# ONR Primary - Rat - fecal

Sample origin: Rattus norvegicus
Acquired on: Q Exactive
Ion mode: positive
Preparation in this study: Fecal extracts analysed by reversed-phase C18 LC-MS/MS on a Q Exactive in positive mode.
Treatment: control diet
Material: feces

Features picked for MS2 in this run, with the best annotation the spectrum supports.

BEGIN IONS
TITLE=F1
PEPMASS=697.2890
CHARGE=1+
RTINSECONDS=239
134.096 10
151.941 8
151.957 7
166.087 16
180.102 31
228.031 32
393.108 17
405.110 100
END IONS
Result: Unassigned.

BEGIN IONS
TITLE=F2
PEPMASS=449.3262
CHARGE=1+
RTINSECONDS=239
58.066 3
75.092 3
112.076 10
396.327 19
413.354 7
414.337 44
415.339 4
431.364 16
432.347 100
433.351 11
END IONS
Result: No confident match or formula.

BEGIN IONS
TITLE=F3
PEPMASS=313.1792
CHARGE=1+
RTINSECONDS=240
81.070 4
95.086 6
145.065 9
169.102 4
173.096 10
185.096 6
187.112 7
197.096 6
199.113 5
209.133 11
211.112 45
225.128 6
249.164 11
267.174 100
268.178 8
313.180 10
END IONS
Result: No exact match. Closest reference: 7-hydroxy-1,4a-dimethyl-9-oxo-7-propan-2-yl-2,3,4,4b,5,6,10,10a-octahydrophenanthrene-1-carboxylic acid, CC(C)C1(O)C=C2C(=O)CC3C(C)(C(=O)O)CCCC3(C)C2CC1 ([M+H-H2O]+ 317.2111), shifted by -4.0313 (-H4). Ion formula C20H25O3+. Treat the relationship as a lead only.
Fragment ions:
81.070 C6H9+
95.086 C7H11+
145.065 C10H9O+ (C10H16O2 lost)
185.096 C13H13O+ (C7H12O2 lost)
197.096 C14H13O+ (C6H12O2 lost)
209.133 C16H17+ (C4H8O3 lost)
211.112 C15H15O+ (C5H10O2 lost)
225.128 C16H17O+ (C4H8O2 lost)
249.164 C19H21+ (CH2O2 + H2O lost)
267.174 C19H23O+ (CH2O2 lost)
313.180 C20H25O3+ (precursor)

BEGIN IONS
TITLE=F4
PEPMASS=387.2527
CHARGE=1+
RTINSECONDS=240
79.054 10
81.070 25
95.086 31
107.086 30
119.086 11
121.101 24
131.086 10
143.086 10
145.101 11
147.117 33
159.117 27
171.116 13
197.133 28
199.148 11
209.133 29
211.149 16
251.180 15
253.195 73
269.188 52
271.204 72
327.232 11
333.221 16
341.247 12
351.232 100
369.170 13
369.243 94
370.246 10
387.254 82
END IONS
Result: Composition C24H35O4+; not identified further. Likely class: Steroids and steroid derivatives.
Fragment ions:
79.054 C6H7+
81.070 C6H9+
95.086 C7H11+
107.086 C8H11+
119.086 C9H11+
121.101 C9H13+
131.086 C10H11+
143.086 C11H11+
145.101 C11H13+
147.117 C11H15+
159.117 C12H15+
171.116 C13H15+
197.133 C15H17+ (C9H18O4 lost)
199.148 C15H19+ (C9H16O4 lost)
209.133 C16H17+ (C8H18O4 lost)
211.149 C16H19+ (C8H16O4 lost)
251.180 C19H23+ (C5H12O4 lost)
253.195 C19H25+ (C5H10O4 lost)
327.232 C22H31O2+ (C2H4O2 lost)
333.221 C24H29O+ (3 H2O lost)
341.247 C23H33O2+ (CH2O2 lost)
351.232 C24H31O2+ (2 H2O lost)
369.243 C24H33O3+ (H2O lost)
387.254 C24H35O4+ (precursor)

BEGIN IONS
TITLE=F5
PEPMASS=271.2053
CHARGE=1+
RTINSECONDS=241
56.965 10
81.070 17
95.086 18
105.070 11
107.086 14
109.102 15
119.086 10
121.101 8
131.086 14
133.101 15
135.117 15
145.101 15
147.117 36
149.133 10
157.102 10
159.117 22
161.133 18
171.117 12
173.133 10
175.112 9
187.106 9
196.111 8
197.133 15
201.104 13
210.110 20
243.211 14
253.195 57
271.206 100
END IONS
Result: Composition C19H27O+; not identified further. Likely class: Steroids and steroid derivatives.
Fragment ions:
81.070 C6H9+ (C13H18O lost)
95.086 C7H11+ (C12H16O lost)
105.070 C8H9+ (C11H18O lost)
107.086 C8H11+ (C11H16O lost)
109.102 C8H13+ (C11H14O lost)
119.086 C9H11+ (C10H16O lost)
121.101 C9H13+ (C10H14O lost)
131.086 C10H11+ (C9H16O lost)
133.101 C10H13+ (C9H14O lost)
135.117 C10H15+ (C9H12O lost)
145.101 C11H13+ (C8H14O lost)
147.117 C11H15+ (C8H12O lost)
149.133 C11H17+ (C8H10O lost)
157.102 C12H13+ (C7H14O lost)
159.117 C12H15+ (C7H12O lost)
161.133 C12H17+ (C7H10O lost)
171.117 C13H15+ (C6H12O lost)
173.133 C13H17+ (C6H10O lost)
175.112 C12H15O+ (C7H12 lost)
197.133 C15H17+ (C4H10O lost)
243.211 C18H27+ (CO lost)
253.195 C19H25+ (H2O lost)
271.206 C19H27O+ (precursor)
